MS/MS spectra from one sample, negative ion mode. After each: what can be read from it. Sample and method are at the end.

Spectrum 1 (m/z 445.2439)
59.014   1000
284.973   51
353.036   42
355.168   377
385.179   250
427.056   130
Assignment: The ion is C22H37O9-. This ion alone may not settle the call. (p = 0.93). RT 1.2 min. Energy setting: 30.
Peak formulas, by exact mass: 59.014 = C2H3O2-

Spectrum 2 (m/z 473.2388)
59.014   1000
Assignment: The ion is C23H37O10-. This ion alone may not settle the call. (p = 0.91). RT 1.4 min. Energy setting: 30.
Peak formulas, by exact mass: 59.014 = C2H3O2-

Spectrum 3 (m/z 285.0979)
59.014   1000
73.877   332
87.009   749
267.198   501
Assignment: The ion is C13H17O7-. (p = 0.92). RT 1.7 min. Energy setting: 30.
Peak formulas, by exact mass: 59.014 = C2H3O2-; 87.009 = C3H3O3- (C10H14O4 lost)

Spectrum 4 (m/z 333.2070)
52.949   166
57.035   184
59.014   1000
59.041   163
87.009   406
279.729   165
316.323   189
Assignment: The ion is C20H29O4-. (p = 0.94). RT 1.6 min. Energy setting: 30.
Peak formulas, by exact mass: 57.035 = C3H5O-; 59.014 = C2H3O2-; 87.009 = C3H3O3-

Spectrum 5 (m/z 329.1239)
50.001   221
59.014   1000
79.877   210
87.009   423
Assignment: The ion is C15H21O8-. (p = 0.95). RT 1.4 min. Energy setting: 30.
Peak formulas, by exact mass: 59.014 = C2H3O2-; 87.009 = C3H3O3-

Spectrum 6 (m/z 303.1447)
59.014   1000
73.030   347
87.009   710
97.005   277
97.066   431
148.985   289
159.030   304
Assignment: The ion is C14H23O7-. (p = 0.92). RT 1.2 min. Energy setting: 30.
Peak formulas, by exact mass: 59.014 = C2H3O2-; 73.030 = C3H5O2-; 87.009 = C3H3O3-; 97.066 = C6H9O-; 159.030 = C6H7O5- (C8H16O2 lost)

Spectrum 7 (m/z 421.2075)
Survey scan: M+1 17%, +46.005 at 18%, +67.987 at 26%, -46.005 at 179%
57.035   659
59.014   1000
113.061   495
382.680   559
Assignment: The ion is C19H33O10-. (p = 0.91). RT 2.0 min. Energy setting: 30.
Peak formulas, by exact mass: 57.035 = C3H5O-; 59.014 = C2H3O2-; 113.061 = C6H9O2-

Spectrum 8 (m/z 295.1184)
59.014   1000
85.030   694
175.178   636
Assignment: The ion is C15H19O6-. (p = 0.93). RT 0.8 min. Energy setting: 30.
Peak formulas, by exact mass: 59.014 = C2H3O2-; 85.030 = C4H5O2-

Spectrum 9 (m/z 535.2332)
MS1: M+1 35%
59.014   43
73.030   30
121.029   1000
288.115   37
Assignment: Level 4: C31H36O8 | [M-H]-. RT 1.2 min. Energy setting: 30.
Peak formulas, by exact mass: 59.014 = C2H3O2-; 121.029 = C7H5O2-

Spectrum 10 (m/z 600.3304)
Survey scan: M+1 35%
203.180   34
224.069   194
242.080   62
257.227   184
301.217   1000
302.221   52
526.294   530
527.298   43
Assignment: The ion is C30H51NO9P-. Class: Glycerophospholipids. (p = 0.91). RT 1.8 min. Energy setting: 30.
Peak formulas, by exact mass: 224.069 = C7H15NO5P-; 242.080 = C7H17NO6P-; 257.227 = C19H29-; 301.217 = C20H29O2-; 526.294 = C27H45NO7P- (C3H6O2 lost)

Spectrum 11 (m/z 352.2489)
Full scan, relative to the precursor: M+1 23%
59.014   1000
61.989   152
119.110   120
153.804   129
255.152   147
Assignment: The ion is C20H34NO4-. (p = 0.97). RT 2.1 min. Energy setting: 30.
Peak formulas, by exact mass: 59.014 = C2H3O2-

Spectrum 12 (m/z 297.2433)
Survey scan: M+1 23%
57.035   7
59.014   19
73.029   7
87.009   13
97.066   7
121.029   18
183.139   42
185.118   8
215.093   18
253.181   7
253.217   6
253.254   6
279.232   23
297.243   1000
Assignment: The ion is C18H33O3-. (p = 0.99). RT 2.2 min. Energy setting: 30.
Peak formulas, by exact mass: 57.035 = C3H5O-; 59.014 = C2H3O2-; 73.029 = C3H5O2-; 87.009 = C3H3O3-; 97.066 = C6H9O-; 183.139 = C11H19O2- (C7H14O lost); 185.118 = C10H17O3- (C8H16 lost); 253.181 = C15H25O3- (C3H8 lost); 253.217 = C16H29O2- (C2H4O lost); 253.254 = C17H33O- (CO2 lost); 279.232 = C18H31O2- (H2O lost); 297.243 = C18H33O3- (precursor)

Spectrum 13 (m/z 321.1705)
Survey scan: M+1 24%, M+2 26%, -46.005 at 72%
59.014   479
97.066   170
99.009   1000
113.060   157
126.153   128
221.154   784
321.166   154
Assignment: The ion is C18H25O5-. (p = 0.92). RT 1.2 min. Energy setting: 30.
Peak formulas, by exact mass: 59.014 = C2H3O2-; 97.066 = C6H9O-; 99.009 = C4H3O3-; 113.060 = C6H9O2-; 221.154 = C14H21O2- (C4H4O3 lost)

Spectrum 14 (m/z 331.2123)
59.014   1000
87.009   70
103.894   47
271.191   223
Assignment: The ion is C17H31O6-. (p = 0.91). RT 0.8 min. Energy setting: 30.
Peak formulas, by exact mass: 59.014 = C2H3O2-; 87.009 = C3H3O3-; 271.191 = C15H27O4- (C2H4O2 lost)

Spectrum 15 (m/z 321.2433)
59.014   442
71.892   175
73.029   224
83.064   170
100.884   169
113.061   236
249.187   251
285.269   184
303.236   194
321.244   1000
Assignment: The ion is C20H33O3-. (p = 0.98). RT 2.1 min. Energy setting: 30.
Peak formulas, by exact mass: 59.014 = C2H3O2-; 73.029 = C3H5O2-; 113.061 = C6H9O2-; 249.187 = C16H25O2- (C4H8O lost); 321.244 = C20H33O3- (precursor)

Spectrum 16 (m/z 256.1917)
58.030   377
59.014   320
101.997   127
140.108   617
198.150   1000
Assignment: The ion is C14H26NO3-. (p = 0.91). RT 0.8 min. Energy setting: 30.
Peak formulas, by exact mass: 58.030 = C2H4NO- (C12H22O2 lost); 59.014 = C2H3O2- (C12H23NO lost); 140.108 = C8H14NO- (C6H12O2 lost); 198.150 = C11H20NO2- (C3H6O lost)

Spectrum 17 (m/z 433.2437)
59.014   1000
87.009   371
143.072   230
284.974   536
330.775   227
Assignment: The ion is C21H37O9-. This ion alone may not settle the call. (p = 0.93). RT 1.8 min. Energy setting: 30.
Peak formulas, by exact mass: 59.014 = C2H3O2-; 87.009 = C3H3O3-; 143.072 = C7H11O3-

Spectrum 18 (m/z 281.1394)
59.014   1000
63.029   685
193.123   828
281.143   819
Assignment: The ion is C15H21O5-. (p = 0.91). RT 0.9 min. Energy setting: 30.
Peak formulas, by exact mass: 59.014 = C2H3O2-; 193.123 = C12H17O2- (C3H4O3 lost)

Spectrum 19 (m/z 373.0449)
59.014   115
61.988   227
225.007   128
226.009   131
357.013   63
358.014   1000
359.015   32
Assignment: No confident match or formula. RT 1.0 min. Energy setting: 30.

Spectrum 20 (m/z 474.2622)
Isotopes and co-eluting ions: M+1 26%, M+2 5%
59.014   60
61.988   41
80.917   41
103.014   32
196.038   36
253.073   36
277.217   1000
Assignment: Fragments are those of a lysophosphatidylethanolamine. Mass fits LPE 18:3, C23H42NO7P, as [M-H]-. Double-bond position and branching are not determined. RT 2.0 min. Energy setting: 30.
Peak formulas, by exact mass: 59.014 = C2H3O2-; 277.217 = C18H29O2- (C5H12NO5P lost)

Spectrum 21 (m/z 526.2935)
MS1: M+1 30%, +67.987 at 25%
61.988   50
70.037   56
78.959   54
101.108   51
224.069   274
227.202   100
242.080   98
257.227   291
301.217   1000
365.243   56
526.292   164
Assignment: The ion is C27H45NO7P-. (p = 0.99). RT 1.8 min. Energy setting: 30.
Peak formulas, by exact mass: 78.959 = O3P-; 224.069 = C7H15NO5P-; 227.202 = C14H27O2-; 242.080 = C7H17NO6P-; 257.227 = C19H29-; 301.217 = C20H29O2-; 526.292 = C27H45NO7P- (precursor)

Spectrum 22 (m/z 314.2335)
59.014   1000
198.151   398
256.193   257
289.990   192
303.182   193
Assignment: The ion is C17H32NO4-. (p = 0.97). RT 0.9 min. Energy setting: 30.
Peak formulas, by exact mass: 59.014 = C2H3O2-; 256.193 = C14H26NO3- (C3H6O lost)

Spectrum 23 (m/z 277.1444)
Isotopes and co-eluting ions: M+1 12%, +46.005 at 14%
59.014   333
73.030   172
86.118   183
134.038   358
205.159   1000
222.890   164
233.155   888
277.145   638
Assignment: Ion C16H21O4-, likely [M-H]- of C16H22O4; structure open. (p = 0.91). RT 1.1 min. Energy setting: 30.
Structure candidates for C16H22O4 [M-H]-, most likely first: 0.11 CC1(C)CCCC2(C)C3C(=CCC12)C(=O)OC3OC=O; 0.03 Octyl hydrogen phthalate, CCCCCCCCOC(=O)c1ccccc1C(=O)O; 0.03 CC1=C(C(=O)C(=O)O)C(C)(C=O)CC2CC(C)(C)CC12; 0.83 not listed
Peak formulas, by exact mass: 59.014 = C2H3O2-; 73.030 = C3H5O2-; 134.038 = C8H6O2-•; 205.159 = C14H21O- (C2O3 lost); 233.155 = C15H21O2- (CO2 lost); 277.145 = C16H21O4- (precursor)

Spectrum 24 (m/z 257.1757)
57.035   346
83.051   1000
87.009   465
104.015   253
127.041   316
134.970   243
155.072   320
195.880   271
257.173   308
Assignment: The ion is C14H25O4-. (p = 0.93). RT 1.6 min. Energy setting: 30.
Peak formulas, by exact mass: 57.035 = C3H5O-; 83.051 = C5H7O- (C9H18O3 lost); 87.009 = C3H3O3- (C11H22O lost); 155.072 = C8H11O3- (C6H14O lost); 257.173 = C14H25O4- (precursor)

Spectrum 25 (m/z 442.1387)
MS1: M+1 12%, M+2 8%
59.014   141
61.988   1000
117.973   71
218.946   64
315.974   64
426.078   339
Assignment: Unassigned. RT 1.6 min. Energy setting: 30.

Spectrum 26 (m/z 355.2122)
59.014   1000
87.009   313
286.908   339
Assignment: The ion is C19H31O6-. (p = 0.94). RT 1.0 min. Energy setting: 30.
Peak formulas, by exact mass: 59.014 = C2H3O2-; 87.009 = C3H3O3-

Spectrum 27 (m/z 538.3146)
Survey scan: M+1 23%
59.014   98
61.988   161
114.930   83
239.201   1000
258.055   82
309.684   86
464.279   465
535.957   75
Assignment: The ion is C25H49NO9P-. (p = 0.94). RT 1.8 min. Energy setting: 30.
Peak formulas, by exact mass: 59.014 = C2H3O2-; 239.201 = C15H27O2-; 464.279 = C22H43NO7P- (C3H6O2 lost)

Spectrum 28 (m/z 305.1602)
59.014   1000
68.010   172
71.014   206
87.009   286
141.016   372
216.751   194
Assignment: The ion is C14H25O7-. (p = 0.97). RT 0.9 min. Energy setting: 30.
Peak formulas, by exact mass: 59.014 = C2H3O2-; 71.014 = C3H3O2-; 87.009 = C3H3O3-

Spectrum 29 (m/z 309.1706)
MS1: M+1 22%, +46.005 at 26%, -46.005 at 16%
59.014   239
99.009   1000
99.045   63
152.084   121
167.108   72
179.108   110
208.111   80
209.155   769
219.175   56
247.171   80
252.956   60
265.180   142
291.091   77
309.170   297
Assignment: Best ion formula, uncertain: C17H25O5-. (p = 0.54). RT 0.9 min. Energy setting: 30.
Peak formulas, by exact mass: 59.014 = C2H3O2-; 99.009 = C4H3O3-; 99.045 = C5H7O2-; 152.084 = C9H12O2-•; 167.108 = C10H15O2- (C7H10O3 lost); 179.108 = C11H15O2- (C6H10O3 lost); 209.155 = C13H21O2- (C4H4O3 lost); 219.175 = C15H23O- (C2H2O4 lost); 247.171 = C16H23O2- (CH2O3 lost); 265.180 = C16H25O3- (CO2 lost); 309.170 = C17H25O5- (precursor)

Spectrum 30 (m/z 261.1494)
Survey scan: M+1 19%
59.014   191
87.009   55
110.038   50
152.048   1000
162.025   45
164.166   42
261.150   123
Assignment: The ion is C16H21O3-. (p = 0.94). RT 1.1 min. Energy setting: 30.
Peak formulas, by exact mass: 59.014 = C2H3O2-; 87.009 = C3H3O3- (C13H18 lost); 152.048 = C8H8O3-•; 261.150 = C16H21O3- (precursor)

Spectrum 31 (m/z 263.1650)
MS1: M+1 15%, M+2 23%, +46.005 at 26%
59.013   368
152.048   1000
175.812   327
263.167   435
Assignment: The ion is C16H23O3-. (p = 0.98). RT 1.4 min. Energy setting: 30.
Peak formulas, by exact mass: 59.013 = C2H3O2-; 152.048 = C8H8O3-•; 263.167 = C16H23O3- (precursor)

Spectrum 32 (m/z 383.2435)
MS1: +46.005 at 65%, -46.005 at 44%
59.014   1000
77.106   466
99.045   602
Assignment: The ion is C21H35O6-. (p = 0.94). RT 1.1 min. Energy setting: 30.
Peak formulas, by exact mass: 59.014 = C2H3O2-; 99.045 = C5H7O2-

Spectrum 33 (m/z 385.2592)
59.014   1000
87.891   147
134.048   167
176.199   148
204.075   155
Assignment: The ion is C21H37O6-. (p = 0.91). RT 0.9 min. Energy setting: 30.
Peak formulas, by exact mass: 59.014 = C2H3O2-

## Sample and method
Acquired on: Thermo Orbitrap ID-X Tribrid
Study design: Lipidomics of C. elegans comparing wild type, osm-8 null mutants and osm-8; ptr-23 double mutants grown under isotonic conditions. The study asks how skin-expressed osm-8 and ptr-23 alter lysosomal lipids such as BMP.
Method: negative mode lipidomics, C18
Run type: pooled QC
Sample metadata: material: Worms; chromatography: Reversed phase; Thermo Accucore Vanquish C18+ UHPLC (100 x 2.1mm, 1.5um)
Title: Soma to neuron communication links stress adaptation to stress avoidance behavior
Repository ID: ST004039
